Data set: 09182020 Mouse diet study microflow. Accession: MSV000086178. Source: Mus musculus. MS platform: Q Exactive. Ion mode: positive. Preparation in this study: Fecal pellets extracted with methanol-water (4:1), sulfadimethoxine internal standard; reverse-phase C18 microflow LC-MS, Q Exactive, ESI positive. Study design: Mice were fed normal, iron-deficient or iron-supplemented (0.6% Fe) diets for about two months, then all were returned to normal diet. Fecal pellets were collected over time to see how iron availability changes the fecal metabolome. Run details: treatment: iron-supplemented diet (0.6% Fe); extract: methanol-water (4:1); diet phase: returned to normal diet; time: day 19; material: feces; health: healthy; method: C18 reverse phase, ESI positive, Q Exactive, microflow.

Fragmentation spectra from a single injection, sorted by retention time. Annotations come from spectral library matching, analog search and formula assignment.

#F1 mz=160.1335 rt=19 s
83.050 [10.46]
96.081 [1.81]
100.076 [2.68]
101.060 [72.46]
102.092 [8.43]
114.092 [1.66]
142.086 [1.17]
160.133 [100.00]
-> The ion is C8H18NO2+.
Assigned peaks: m/z 160.133 precursor; m/z 102.092 C5H12NO+ (loss of C3H6O); m/z 101.060 C5H9O2+ (loss of C3H9N); m/z 83.050 C5H7O+ (loss of C3H11NO)
Possible structures for C8H18NO2 [M]+ (probability): (2-hydroxy-4-oxopentyl)-trimethylazanium, CC(=O)CC(O)C[N+](C)(C)C, p=0.46; none of these, p=0.54

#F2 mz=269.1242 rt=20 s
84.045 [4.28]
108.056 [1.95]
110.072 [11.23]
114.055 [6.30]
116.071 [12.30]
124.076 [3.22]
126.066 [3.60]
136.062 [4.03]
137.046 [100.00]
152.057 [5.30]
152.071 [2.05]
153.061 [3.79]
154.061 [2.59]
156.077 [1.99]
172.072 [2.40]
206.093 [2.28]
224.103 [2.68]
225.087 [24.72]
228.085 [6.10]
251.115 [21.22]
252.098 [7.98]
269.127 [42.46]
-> The ion is C11H17N4O4+.
Assigned peaks: m/z 269.127 precursor; m/z 252.098 C11H14N3O4+ (loss of NH3); m/z 251.115 C11H15N4O3+ (loss of H2O); m/z 225.087 C10H13N2O4+ (loss of CH4N2); m/z 137.046 C5H5N4O+; m/z 116.071 C5H10NO2+; m/z 114.055 C5H8NO2+; m/z 110.072 C5H8N3+; m/z 84.045 C4H6NO+

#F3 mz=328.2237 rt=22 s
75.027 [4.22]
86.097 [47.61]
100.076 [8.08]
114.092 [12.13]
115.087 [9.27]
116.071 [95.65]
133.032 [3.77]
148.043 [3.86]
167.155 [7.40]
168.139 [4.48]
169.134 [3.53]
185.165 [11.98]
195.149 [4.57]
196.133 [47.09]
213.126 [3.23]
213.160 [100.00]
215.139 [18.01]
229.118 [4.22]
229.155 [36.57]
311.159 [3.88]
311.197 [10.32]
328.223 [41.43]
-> C16H30N3O4+; most likely C16H29N3O4 as [M+H]+. No structure assigned. Class: Carboxylic acids and derivatives.
Assigned peaks: m/z 328.223 precursor; m/z 311.197 C16H27N2O4+ (loss of NH3); m/z 229.155 C11H21N2O3+ (loss of C5H9NO); m/z 229.118 C10H17N2O4+ (loss of C6H13N); m/z 215.139 C10H19N2O3+; m/z 213.160 C11H21N2O2+; m/z 196.133 C11H18NO2+; m/z 195.149 C11H19N2O+; m/z 185.165 C10H21N2O+; m/z 168.139 C10H18NO+; m/z 167.155 C10H19N2+; m/z 116.071 C5H10NO2+; m/z 115.087 C5H11N2O+; m/z 114.092 C6H12NO+; m/z 100.076 C5H10NO+; m/z 86.097 C5H12N+
Possible structures for C16H29N3O4 [M+H]+ (probability): Val-Leu-Pro, CC(C)CC(NC(=O)C(N)C(C)C)C(=O)N1CCCC1C(=O)O, p=0.15; Val-Ile-Pro, CCC(C)C(NC(=O)C(N)C(C)C)C(=O)N1CCCC1C(=O)O, p=0.10; Ile-Val-Pro, CCC(C)C(N)C(=O)NC(C(=O)N1CCCC1C(=O)O)C(C)C, p=0.05; Leu-Val-Pro, CC(C)CC(N)C(=O)NC(C(=O)N1CCCC1C(=O)O)C(C)C, p=0.05; none of these, p=0.65

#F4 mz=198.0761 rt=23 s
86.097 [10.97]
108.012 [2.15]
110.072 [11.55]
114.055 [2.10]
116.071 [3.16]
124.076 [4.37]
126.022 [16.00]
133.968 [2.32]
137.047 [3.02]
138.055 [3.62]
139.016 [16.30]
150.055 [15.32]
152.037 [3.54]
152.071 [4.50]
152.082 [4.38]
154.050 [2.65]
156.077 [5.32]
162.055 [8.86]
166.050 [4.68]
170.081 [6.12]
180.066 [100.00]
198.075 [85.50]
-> C9H12NO4+; most likely C9H11NO4 as [M+H]+. No structure assigned.
Assigned peaks: m/z 198.075 precursor; m/z 180.066 C9H10NO3+ (loss of H2O); m/z 170.081 C8H12NO3+ (loss of CO); m/z 166.050 C8H8NO3+ (loss of CH4O); m/z 162.055 C9H8NO2+ (loss of 2 H2O); m/z 152.071 C8H10NO2+ (loss of CH2O2); m/z 150.055 C8H8NO2+ (loss of CH4O2); m/z 124.076 C7H10NO+ (loss of C2H2O3)
Possible structures for C9H11NO4 [M+H]+ (probability): 3-hydroxy-2-(4-hydroxyanilino)propanoic acid, O=C(O)C(CO)Nc1ccc(O)cc1, p=0.22; O=C(O)c1ccc(O)c(NCCO)c1 (in silico), p=0.11; none of these, p=0.67

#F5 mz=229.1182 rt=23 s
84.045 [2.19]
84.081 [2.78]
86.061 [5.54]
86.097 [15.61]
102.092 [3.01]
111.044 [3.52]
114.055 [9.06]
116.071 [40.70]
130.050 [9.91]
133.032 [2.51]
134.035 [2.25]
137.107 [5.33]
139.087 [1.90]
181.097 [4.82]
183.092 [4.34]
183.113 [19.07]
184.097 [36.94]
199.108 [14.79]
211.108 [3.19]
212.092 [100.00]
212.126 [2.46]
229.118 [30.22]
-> C10H17N2O4+; most likely C10H16N2O4 as [M+H]+. No structure assigned. Class: Carboxylic acids and derivatives.
Assigned peaks: m/z 229.118 precursor; m/z 212.092 C10H14NO4+ (loss of NH3); m/z 199.108 C9H15N2O3+ (loss of CH2O); m/z 184.097 C9H14NO3+ (loss of CH3NO); m/z 183.113 C9H15N2O2+ (loss of CH2O2); m/z 181.097 C9H13N2O2+ (loss of CH4O2); m/z 137.107 C8H13N2+ (loss of C2H4O4); m/z 130.050 C5H8NO3+ (loss of C5H9NO); m/z 116.071 C5H10NO2+; m/z 114.055 C5H8NO2+; m/z 86.097 C5H12N+; m/z 86.061 C4H8NO+
Possible structures for C10H16N2O4 [M+H]+ (probability): NC(=O)CCCC(=O)N1CCCC1C(=O)O (in silico), p=0.22; CC(CC(N)=O)C(=O)N1CCCC1C(=O)O, p=0.05; none of these, p=0.73

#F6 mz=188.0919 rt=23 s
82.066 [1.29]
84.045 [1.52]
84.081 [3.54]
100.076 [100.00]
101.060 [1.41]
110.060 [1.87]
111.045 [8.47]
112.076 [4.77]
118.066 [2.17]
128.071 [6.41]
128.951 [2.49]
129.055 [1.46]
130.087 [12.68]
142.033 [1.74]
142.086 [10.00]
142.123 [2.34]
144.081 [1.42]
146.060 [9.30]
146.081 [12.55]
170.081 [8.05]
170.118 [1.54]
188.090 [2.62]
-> The ion is C8H14NO4+.
Assigned peaks: m/z 188.090 precursor; m/z 170.081 C8H12NO3+ (loss of H2O); m/z 146.081 C6H12NO3+ (loss of C2H2O); m/z 142.086 C7H12NO2+ (loss of CH2O2); m/z 130.087 C6H12NO2+ (loss of C2H2O2); m/z 128.071 C6H10NO2+ (loss of C2H4O2); m/z 112.076 C6H10NO+ (loss of C2H4O3); m/z 111.045 C6H7O2+ (loss of C2H7NO2); m/z 100.076 C5H10NO+ (loss of C3H4O3)

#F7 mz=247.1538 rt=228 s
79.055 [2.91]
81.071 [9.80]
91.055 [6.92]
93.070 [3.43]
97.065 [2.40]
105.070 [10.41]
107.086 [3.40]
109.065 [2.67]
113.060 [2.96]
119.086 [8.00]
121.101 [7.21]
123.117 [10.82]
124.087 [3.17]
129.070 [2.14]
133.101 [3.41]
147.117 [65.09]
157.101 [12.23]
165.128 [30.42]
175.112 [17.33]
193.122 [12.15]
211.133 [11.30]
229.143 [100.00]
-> C12H23O5+; most likely C12H22O5 as [M+H]+. No structure assigned.
Assigned peaks: m/z 229.143 C12H21O4+ (loss of H2O); m/z 211.133 C12H19O3+ (loss of 2 H2O); m/z 193.122 C12H17O2+ (loss of 3 H2O); m/z 175.112 C12H15O+ (loss of H8O4); m/z 165.128 C11H17O+ (loss of CH6O4); m/z 157.101 C12H13+ (loss of H10O5); m/z 147.117 C11H15+; m/z 123.117 C9H15+; m/z 119.086 C9H11+; m/z 105.070 C8H9+; m/z 91.055 C7H7+; m/z 81.071 C6H9+
Possible structures for C12H22O5 [M+H]+ (probability): 3-hydroxydodecanedioic acid, O=C(O)CCCCCCCCC(O)CC(=O)O, p=0.43; 6-hydroxydodecanedioic acid, O=C(O)CCCCCC(O)CCCCC(=O)O, p=0.08; 5-hydroxydodecanedioic acid, O=C(O)CCCCCCC(O)CCCC(=O)O, p=0.05; none of these, p=0.44

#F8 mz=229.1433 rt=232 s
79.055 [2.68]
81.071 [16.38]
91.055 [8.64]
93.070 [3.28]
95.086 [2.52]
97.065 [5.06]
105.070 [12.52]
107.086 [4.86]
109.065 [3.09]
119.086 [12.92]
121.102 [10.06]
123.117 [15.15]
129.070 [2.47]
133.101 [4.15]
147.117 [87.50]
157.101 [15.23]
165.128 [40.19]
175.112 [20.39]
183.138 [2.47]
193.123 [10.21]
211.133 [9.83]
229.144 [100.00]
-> C12H20O4, [M+H]+: FA 12:2;O2 or an isomer (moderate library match). Belongs to fatty acid. Possibly an in-source product of F7.
Assigned peaks: m/z 229.144 precursor; m/z 193.123 C12H17O2+ (loss of 2 H2O); m/z 183.138 C11H19O2+ (loss of CH2O2); m/z 175.112 C12H15O+ (loss of 3 H2O); m/z 165.128 C11H17O+ (loss of CH2O2 + H2O); m/z 157.101 C12H13+ (loss of H8O4); m/z 147.117 C11H15+ (loss of CH6O4); m/z 133.101 C10H13+ (loss of C2H8O4); m/z 129.070 C10H9+; m/z 123.117 C9H15+; m/z 119.086 C9H11+; m/z 109.065 C7H9O+; m/z 107.086 C8H11+; m/z 105.070 C8H9+; m/z 97.065 C6H9O+; m/z 95.086 C7H11+; m/z 93.070 C7H9+; m/z 91.055 C7H7+; m/z 81.071 C6H9+; m/z 79.055 C6H7+

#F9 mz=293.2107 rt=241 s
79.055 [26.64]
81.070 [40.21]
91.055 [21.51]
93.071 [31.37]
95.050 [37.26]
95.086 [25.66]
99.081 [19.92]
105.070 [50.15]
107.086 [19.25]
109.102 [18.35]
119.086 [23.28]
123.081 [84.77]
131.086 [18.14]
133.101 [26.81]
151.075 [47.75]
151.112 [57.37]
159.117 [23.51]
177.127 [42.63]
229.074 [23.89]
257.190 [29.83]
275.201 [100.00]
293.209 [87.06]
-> C18H28O3, [M+H]+: 8-[3-oxo-2-[(E)-pent-2-enyl]cyclopenten-1-yl]octanoic acid or an isomer (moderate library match). CCC=CCC1=C(CCCCCCCC(=O)O)CCC1=O. Compound class: Fatty Acyls.
Assigned peaks: m/z 293.209 precursor; m/z 275.201 C18H27O2+ (loss of H2O); m/z 257.190 C18H25O+ (loss of 2 H2O); m/z 177.127 C12H17O+; m/z 159.117 C12H15+; m/z 133.101 C10H13+; m/z 131.086 C10H11+; m/z 123.081 C8H11O+; m/z 119.086 C9H11+; m/z 109.102 C8H13+; m/z 107.086 C8H11+; m/z 105.070 C8H9+; m/z 95.086 C7H11+; m/z 95.050 C6H7O+; m/z 93.071 C7H9+; m/z 91.055 C7H7+; m/z 81.070 C6H9+; m/z 79.055 C6H7+

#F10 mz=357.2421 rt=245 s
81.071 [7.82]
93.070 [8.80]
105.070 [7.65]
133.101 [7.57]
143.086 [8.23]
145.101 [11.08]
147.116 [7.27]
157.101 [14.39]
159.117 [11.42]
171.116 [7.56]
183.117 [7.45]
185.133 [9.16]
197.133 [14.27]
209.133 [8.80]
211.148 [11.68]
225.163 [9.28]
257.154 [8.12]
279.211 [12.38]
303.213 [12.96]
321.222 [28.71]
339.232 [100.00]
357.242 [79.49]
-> The ion is C23H33O3+. Class: Steroids and steroid derivatives.
Assigned peaks: m/z 357.242 precursor; m/z 339.232 C23H31O2+ (loss of H2O); m/z 321.222 C23H29O+ (loss of 2 H2O); m/z 279.211 C21H27+ (loss of C2H6O3); m/z 257.154 C17H21O2+; m/z 225.163 C17H21+; m/z 211.148 C16H19+; m/z 209.133 C16H17+; m/z 197.133 C15H17+; m/z 185.133 C14H17+; m/z 183.117 C14H15+; m/z 171.116 C13H15+; m/z 159.117 C12H15+; m/z 157.101 C12H13+; m/z 147.116 C11H15+; m/z 145.101 C11H13+; m/z 143.086 C11H11+; m/z 133.101 C10H13+; m/z 105.070 C8H9+; m/z 93.070 C7H9+; m/z 81.071 C6H9+

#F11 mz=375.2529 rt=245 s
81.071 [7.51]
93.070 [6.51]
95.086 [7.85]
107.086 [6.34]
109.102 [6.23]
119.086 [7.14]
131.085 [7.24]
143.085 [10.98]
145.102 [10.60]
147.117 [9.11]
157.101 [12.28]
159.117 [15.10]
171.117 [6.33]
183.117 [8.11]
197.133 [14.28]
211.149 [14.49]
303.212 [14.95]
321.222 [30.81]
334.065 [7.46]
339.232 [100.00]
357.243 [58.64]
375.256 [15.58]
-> Formula C23H34O4, ion [M+H]+. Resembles Digitoxigenin (CC12CCC(O)CC1CCC1C2CCC2(C)C(C3=CC(=O)OC3)CCC12O) but not peak for peak; possibly an isomer. (Steroids and steroid derivatives).
Assigned peaks: m/z 375.256 precursor; m/z 357.243 C23H33O3+ (loss of H2O); m/z 339.232 C23H31O2+ (loss of 2 H2O); m/z 321.222 C23H29O+ (loss of 3 H2O); m/z 197.133 C15H17+; m/z 183.117 C14H15+; m/z 171.117 C13H15+; m/z 159.117 C12H15+; m/z 157.101 C12H13+; m/z 147.117 C11H15+; m/z 145.102 C11H13+; m/z 143.085 C11H11+; m/z 131.085 C10H11+; m/z 119.086 C9H11+; m/z 109.102 C8H13+; m/z 107.086 C8H11+; m/z 95.086 C7H11+; m/z 93.070 C7H9+; m/z 81.071 C6H9+

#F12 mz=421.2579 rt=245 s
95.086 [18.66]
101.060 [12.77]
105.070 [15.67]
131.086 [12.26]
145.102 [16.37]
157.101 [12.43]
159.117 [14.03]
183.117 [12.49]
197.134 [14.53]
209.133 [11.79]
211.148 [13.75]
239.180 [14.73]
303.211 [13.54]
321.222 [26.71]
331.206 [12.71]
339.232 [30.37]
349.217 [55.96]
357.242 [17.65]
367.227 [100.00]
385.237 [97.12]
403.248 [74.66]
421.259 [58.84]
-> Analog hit: 3a-7,12-diketo-cholanic-acid | CC(CCC(=O)O)C1CCC2C3C(=O)CC4CC(O)CCC4(C)C3CC(=O)C12C | [M+H]+ | delta +15.9949 | +O. Formula C24H36O6, [M+H]+. Treat the relationship as a lead only.
Assigned peaks: m/z 421.259 precursor; m/z 403.248 C24H35O5+ (loss of H2O); m/z 385.237 C24H33O4+ (loss of 2 H2O); m/z 367.227 C24H31O3+ (loss of 3 H2O); m/z 357.242 C23H33O3+ (loss of CH2O2 + H2O); m/z 349.217 C24H29O2+ (loss of H8O4); m/z 339.232 C23H31O2+ (loss of CH6O4); m/z 321.222 C23H29O+; m/z 211.148 C16H19+; m/z 209.133 C16H17+; m/z 197.134 C15H17+; m/z 183.117 C14H15+; m/z 159.117 C12H15+; m/z 157.101 C12H13+; m/z 145.102 C11H13+; m/z 131.086 C10H11+; m/z 105.070 C8H9+; m/z 95.086 C7H11+

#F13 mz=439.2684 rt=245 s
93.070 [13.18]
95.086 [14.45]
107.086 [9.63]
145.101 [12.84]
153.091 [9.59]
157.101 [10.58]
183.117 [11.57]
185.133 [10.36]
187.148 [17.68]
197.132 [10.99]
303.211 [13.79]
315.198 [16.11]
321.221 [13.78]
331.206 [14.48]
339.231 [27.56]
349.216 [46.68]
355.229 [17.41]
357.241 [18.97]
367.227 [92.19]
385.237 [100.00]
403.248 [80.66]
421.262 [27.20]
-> C24H39O7+; most likely C24H38O7 as [M+H]+. No structure assigned. Class: Steroids and steroid derivatives.
Assigned peaks: m/z 403.248 C24H35O5+ (loss of 2 H2O); m/z 385.237 C24H33O4+ (loss of 3 H2O); m/z 367.227 C24H31O3+ (loss of H8O4); m/z 321.221 C23H29O+; m/z 303.211 C23H27+; m/z 197.132 C15H17+; m/z 187.148 C14H19+; m/z 185.133 C14H17+; m/z 183.117 C14H15+; m/z 157.101 C12H13+; m/z 153.091 C9H13O2+; m/z 145.101 C11H13+; m/z 107.086 C8H11+; m/z 95.086 C7H11+; m/z 93.070 C7H9+

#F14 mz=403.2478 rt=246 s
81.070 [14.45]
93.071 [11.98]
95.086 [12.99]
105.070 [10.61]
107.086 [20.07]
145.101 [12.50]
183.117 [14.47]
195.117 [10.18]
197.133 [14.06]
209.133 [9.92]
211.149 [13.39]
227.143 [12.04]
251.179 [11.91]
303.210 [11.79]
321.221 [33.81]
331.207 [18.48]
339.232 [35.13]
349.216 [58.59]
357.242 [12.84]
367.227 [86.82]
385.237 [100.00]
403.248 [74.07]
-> The ion is C24H35O5+. Class: Steroids and steroid derivatives.
Assigned peaks: m/z 403.248 precursor; m/z 385.237 C24H33O4+ (loss of H2O); m/z 367.227 C24H31O3+ (loss of 2 H2O); m/z 339.232 C23H31O2+ (loss of CH2O2 + H2O); m/z 331.207 C24H27O+ (loss of H8O4); m/z 321.221 C23H29O+ (loss of CH6O4); m/z 211.149 C16H19+; m/z 209.133 C16H17+; m/z 197.133 C15H17+; m/z 195.117 C15H15+; m/z 183.117 C14H15+; m/z 145.101 C11H13+; m/z 107.086 C8H11+; m/z 105.070 C8H9+; m/z 95.086 C7H11+; m/z 93.071 C7H9+; m/z 81.070 C6H9+

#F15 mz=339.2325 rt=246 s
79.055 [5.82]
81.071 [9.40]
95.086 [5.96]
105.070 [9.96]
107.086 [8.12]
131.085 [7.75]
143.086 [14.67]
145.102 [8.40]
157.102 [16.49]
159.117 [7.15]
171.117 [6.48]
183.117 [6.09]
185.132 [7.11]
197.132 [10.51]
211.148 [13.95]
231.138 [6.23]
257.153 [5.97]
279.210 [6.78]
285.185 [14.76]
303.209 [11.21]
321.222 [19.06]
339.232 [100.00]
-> The ion is C23H31O2+. Class: Steroids and steroid derivatives.
Assigned peaks: m/z 339.232 precursor; m/z 321.222 C23H29O+ (loss of H2O); m/z 285.185 C19H25O2+ (loss of C4H6); m/z 279.210 C21H27+ (loss of C2H4O2); m/z 231.138 C15H19O2+; m/z 211.148 C16H19+; m/z 197.132 C15H17+; m/z 185.132 C14H17+; m/z 183.117 C14H15+; m/z 171.117 C13H15+; m/z 159.117 C12H15+; m/z 157.102 C12H13+; m/z 145.102 C11H13+; m/z 143.086 C11H11+; m/z 131.085 C10H11+; m/z 107.086 C8H11+; m/z 105.070 C8H9+; m/z 95.086 C7H11+; m/z 81.071 C6H9+; m/z 79.055 C6H7+

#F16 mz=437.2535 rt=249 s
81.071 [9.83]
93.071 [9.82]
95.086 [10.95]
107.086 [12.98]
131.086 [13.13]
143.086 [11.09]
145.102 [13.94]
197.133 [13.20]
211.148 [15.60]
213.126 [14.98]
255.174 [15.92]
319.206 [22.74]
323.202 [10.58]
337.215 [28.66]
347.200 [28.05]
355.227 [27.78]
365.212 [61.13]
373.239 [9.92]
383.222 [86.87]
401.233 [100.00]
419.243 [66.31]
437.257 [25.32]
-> Level 3: related to the [M+H]+ ion of 3a-7,12-diketo-cholanic-acid, CC(CCC(=O)O)C1CCC2C3C(=O)CC4CC(O)CCC4(C)C3CC(=O)C12C, with +O2 (+31.9898 Da). Ion C24H37O7+, neutral C24H36O7. The formula is firmer than the structure.
Assigned peaks: m/z 437.257 precursor; m/z 419.243 C24H35O6+ (loss of H2O); m/z 401.233 C24H33O5+ (loss of 2 H2O); m/z 383.222 C24H31O4+ (loss of 3 H2O); m/z 373.239 C23H33O4+ (loss of CH2O2 + H2O); m/z 365.212 C24H29O3+ (loss of H8O4); m/z 355.227 C23H31O3+ (loss of CH6O4); m/z 211.148 C16H19+; m/z 197.133 C15H17+; m/z 145.102 C11H13+; m/z 143.086 C11H11+; m/z 131.086 C10H11+; m/z 107.086 C8H11+; m/z 95.086 C7H11+; m/z 93.071 C7H9+

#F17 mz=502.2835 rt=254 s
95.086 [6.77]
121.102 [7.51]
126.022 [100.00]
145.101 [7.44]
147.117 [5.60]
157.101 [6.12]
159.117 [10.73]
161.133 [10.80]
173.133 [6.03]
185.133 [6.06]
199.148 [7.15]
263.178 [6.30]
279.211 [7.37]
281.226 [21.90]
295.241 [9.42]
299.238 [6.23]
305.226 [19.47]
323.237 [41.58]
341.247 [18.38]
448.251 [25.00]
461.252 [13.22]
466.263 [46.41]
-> C25H44NO7S+; most likely C25H43NO7S as [M+H]+. No structure assigned. Class: Steroids and steroid derivatives.
Assigned peaks: m/z 466.263 C25H40NO5S+ (loss of 2 H2O); m/z 448.251 C25H38NO4S+ (loss of 3 H2O); m/z 323.237 C23H31O+; m/z 305.226 C23H29+; m/z 299.238 C21H31O+; m/z 199.148 C15H19+; m/z 185.133 C14H17+; m/z 173.133 C13H17+; m/z 161.133 C12H17+; m/z 159.117 C12H15+; m/z 157.101 C12H13+; m/z 147.117 C11H15+; m/z 145.101 C11H13+; m/z 126.022 C2H8NO3S+; m/z 95.086 C7H11+
Possible structures for C25H43NO7S [M+H]+ (probability): CC(CC(=O)NCCS(=O)(=O)O)C1CCC2C3C(O)C(O)C4CC(O)CCC4(C)C3CCC12C (in silico), p=0.12; CC(CC(=O)NCCS(=O)(=O)O)C1CCC2C3C(O)CC4CC(O)CCC4(C)C3CC(O)C12C, p=0.06; none of these, p=0.82

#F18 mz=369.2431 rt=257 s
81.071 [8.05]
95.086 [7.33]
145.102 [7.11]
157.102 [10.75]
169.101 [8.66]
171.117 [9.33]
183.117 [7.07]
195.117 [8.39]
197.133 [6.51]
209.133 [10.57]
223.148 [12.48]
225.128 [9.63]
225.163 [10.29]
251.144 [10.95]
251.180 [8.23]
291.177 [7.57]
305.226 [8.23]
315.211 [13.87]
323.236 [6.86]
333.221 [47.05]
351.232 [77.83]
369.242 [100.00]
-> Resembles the [M+H-H2O]+ spectrum of Dehydrocholic acid (CC(CCC(=O)O)C1CCC2C3C(=O)CC4CC(=O)CCC4(C)C3CC(=O)C12C, m/z 385.2373); the precursor differs by -O. That gives C24H33O3+. Treat the relationship as a lead only.
Assigned peaks: m/z 369.242 precursor; m/z 351.232 C24H31O2+ (loss of H2O); m/z 333.221 C24H29O+ (loss of 2 H2O); m/z 315.211 C24H27+ (loss of 3 H2O); m/z 251.180 C19H23+; m/z 225.128 C16H17O+; m/z 223.148 C17H19+; m/z 209.133 C16H17+; m/z 197.133 C15H17+; m/z 195.117 C15H15+; m/z 183.117 C14H15+; m/z 171.117 C13H15+; m/z 169.101 C13H13+; m/z 157.102 C12H13+; m/z 145.102 C11H13+; m/z 95.086 C7H11+

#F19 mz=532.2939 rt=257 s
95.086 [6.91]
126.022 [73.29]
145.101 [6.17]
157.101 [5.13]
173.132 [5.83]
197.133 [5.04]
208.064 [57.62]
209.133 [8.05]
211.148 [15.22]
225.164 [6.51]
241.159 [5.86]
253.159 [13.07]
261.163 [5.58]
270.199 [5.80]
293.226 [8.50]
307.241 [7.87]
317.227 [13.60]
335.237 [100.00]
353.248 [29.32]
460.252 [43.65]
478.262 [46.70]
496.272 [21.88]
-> The ion is C26H46NO8S+. Class: Steroids and steroid derivatives.
Assigned peaks: m/z 496.272 C26H42NO6S+ (loss of 2 H2O); m/z 478.262 C26H40NO5S+ (loss of 3 H2O); m/z 460.252 C26H38NO4S+ (loss of H8O4); m/z 353.248 C24H33O2+; m/z 335.237 C24H31O+; m/z 317.227 C24H29+; m/z 253.159 C18H21O+; m/z 241.159 C17H21O+; m/z 225.164 C17H21+; m/z 211.148 C16H19+; m/z 209.133 C16H17+; m/z 208.064 C7H14NO4S+; m/z 197.133 C15H17+; m/z 173.132 C13H17+; m/z 157.101 C12H13+; m/z 145.101 C11H13+; m/z 126.022 C2H8NO3S+; m/z 95.086 C7H11+

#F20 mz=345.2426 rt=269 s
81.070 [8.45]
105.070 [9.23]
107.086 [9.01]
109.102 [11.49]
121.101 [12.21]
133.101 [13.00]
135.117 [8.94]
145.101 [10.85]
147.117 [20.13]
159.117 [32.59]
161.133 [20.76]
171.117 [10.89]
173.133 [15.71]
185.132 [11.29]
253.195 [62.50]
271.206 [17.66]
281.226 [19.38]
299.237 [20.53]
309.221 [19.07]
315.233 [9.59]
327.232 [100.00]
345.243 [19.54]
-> Level 3: related to the [M+H-2H2O]+ ion of Muricholic acid, CC(CCC(=O)O)C1CCC2C3C(O)C(O)C4CC(O)CCC4(C)C3CCC12C, with -C2H4 (-28.0313 Da). Ion formula C22H33O3+. The scaffold is a hypothesis.
Assigned peaks: m/z 345.243 precursor; m/z 327.232 C22H31O2+ (loss of H2O); m/z 309.221 C22H29O+ (loss of 2 H2O); m/z 185.132 C14H17+; m/z 173.133 C13H17+; m/z 171.117 C13H15+; m/z 161.133 C12H17+; m/z 159.117 C12H15+; m/z 147.117 C11H15+; m/z 145.101 C11H13+; m/z 133.101 C10H13+; m/z 109.102 C8H13+; m/z 107.086 C8H11+; m/z 105.070 C8H9+; m/z 81.070 C6H9+

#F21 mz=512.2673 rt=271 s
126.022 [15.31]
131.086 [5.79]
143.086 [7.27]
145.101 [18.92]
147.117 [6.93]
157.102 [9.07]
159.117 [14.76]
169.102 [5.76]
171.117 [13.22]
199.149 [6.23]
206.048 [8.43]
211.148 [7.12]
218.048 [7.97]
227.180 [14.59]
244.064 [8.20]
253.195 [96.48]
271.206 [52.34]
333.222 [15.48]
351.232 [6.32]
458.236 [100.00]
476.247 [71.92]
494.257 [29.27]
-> Best ion formula, uncertain: C26H42NO7S+. Class: Steroids and steroid derivatives.
Assigned peaks: m/z 494.257 C26H40NO6S+ (loss of H2O); m/z 476.247 C26H38NO5S+ (loss of 2 H2O); m/z 458.236 C26H36NO4S+ (loss of 3 H2O); m/z 351.232 C24H31O2+; m/z 333.222 C24H29O+; m/z 271.206 C19H27O+; m/z 253.195 C19H25+; m/z 244.064 C10H14NO4S+; m/z 227.180 C17H23+; m/z 218.048 C8H12NO4S+; m/z 206.048 C7H12NO4S+; m/z 199.149 C15H19+; m/z 171.117 C13H15+; m/z 169.102 C13H13+; m/z 159.117 C12H15+; m/z 157.102 C12H13+; m/z 147.117 C11H15+; m/z 145.101 C11H13+; m/z 143.086 C11H11+; m/z 131.086 C10H11+; m/z 126.022 C2H8NO3S+

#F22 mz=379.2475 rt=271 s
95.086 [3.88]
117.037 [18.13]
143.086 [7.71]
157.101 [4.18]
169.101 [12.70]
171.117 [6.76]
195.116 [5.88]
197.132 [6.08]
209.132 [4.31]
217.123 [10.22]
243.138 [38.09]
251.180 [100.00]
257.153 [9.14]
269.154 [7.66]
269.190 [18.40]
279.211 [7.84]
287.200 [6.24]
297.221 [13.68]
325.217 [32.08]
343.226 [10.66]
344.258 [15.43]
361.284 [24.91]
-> The ion is C22H35O5+. Class: Steroids and steroid derivatives.
Assigned peaks: m/z 325.217 C22H29O2+ (loss of 3 H2O); m/z 287.200 C19H27O2+ (loss of C3H8O3); m/z 279.211 C21H27+; m/z 269.190 C19H25O+; m/z 251.180 C19H23+; m/z 217.123 C14H17O2+; m/z 197.132 C15H17+; m/z 171.117 C13H15+; m/z 169.101 C13H13+; m/z 157.101 C12H13+; m/z 143.086 C11H11+

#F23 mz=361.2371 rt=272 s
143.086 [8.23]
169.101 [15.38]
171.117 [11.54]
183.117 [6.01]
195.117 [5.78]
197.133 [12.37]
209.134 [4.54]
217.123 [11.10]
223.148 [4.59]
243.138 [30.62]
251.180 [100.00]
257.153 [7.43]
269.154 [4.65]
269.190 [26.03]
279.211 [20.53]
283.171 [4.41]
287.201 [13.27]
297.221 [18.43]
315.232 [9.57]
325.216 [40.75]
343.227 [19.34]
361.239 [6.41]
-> The ion is C22H33O4+.
Assigned peaks: m/z 361.239 precursor; m/z 343.227 C22H31O3+ (loss of H2O); m/z 325.216 C22H29O2+ (loss of 2 H2O); m/z 315.232 C21H31O2+ (loss of CH2O2); m/z 297.221 C21H29O+ (loss of CH2O2 + H2O); m/z 287.201 C19H27O2+ (loss of C3H6O2); m/z 279.211 C21H27+ (loss of CH6O4); m/z 269.190 C19H25O+ (loss of C3H8O3); m/z 257.153 C17H21O2+; m/z 251.180 C19H23+; m/z 243.138 C16H19O2+; m/z 217.123 C14H17O2+; m/z 197.133 C15H17+; m/z 195.117 C15H15+; m/z 183.117 C14H15+; m/z 171.117 C13H15+; m/z 169.101 C13H13+; m/z 143.086 C11H11+

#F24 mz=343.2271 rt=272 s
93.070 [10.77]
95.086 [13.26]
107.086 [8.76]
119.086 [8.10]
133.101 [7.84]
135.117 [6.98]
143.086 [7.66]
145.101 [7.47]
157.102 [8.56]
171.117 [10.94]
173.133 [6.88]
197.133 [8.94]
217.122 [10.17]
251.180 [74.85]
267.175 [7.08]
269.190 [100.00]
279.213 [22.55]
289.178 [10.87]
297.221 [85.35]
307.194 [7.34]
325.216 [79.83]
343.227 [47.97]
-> The ion is C22H31O3+.
Assigned peaks: m/z 343.227 precursor; m/z 325.216 C22H29O2+ (loss of H2O); m/z 297.221 C21H29O+ (loss of CH2O2); m/z 269.190 C19H25O+ (loss of C3H6O2); m/z 267.175 C19H23O+ (loss of C3H8O2); m/z 251.180 C19H23+ (loss of C3H8O3); m/z 217.122 C14H17O2+; m/z 197.133 C15H17+; m/z 173.133 C13H17+; m/z 171.117 C13H15+; m/z 157.102 C12H13+; m/z 145.101 C11H13+; m/z 143.086 C11H11+; m/z 133.101 C10H13+; m/z 119.086 C9H11+; m/z 107.086 C8H11+; m/z 95.086 C7H11+; m/z 93.070 C7H9+

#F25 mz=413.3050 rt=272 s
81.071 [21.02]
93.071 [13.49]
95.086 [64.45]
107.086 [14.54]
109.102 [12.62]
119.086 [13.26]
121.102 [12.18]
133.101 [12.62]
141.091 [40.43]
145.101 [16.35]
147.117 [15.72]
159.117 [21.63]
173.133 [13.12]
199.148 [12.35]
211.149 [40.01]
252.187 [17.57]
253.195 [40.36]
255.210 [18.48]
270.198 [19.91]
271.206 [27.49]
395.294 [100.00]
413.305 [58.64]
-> The ion is C27H41O3+. Class: Steroids and steroid derivatives.
Assigned peaks: m/z 413.305 precursor; m/z 395.294 C27H39O2+ (loss of H2O); m/z 271.206 C19H27O+; m/z 270.198 C19H26O+•; m/z 253.195 C19H25+; m/z 252.187 C19H24+•; m/z 211.149 C16H19+; m/z 199.148 C15H19+; m/z 173.133 C13H17+; m/z 159.117 C12H15+; m/z 147.117 C11H15+; m/z 145.101 C11H13+; m/z 141.091 C8H13O2+; m/z 133.101 C10H13+; m/z 119.086 C9H11+; m/z 109.102 C8H13+; m/z 107.086 C8H11+; m/z 95.086 C7H11+; m/z 93.071 C7H9+; m/z 81.071 C6H9+
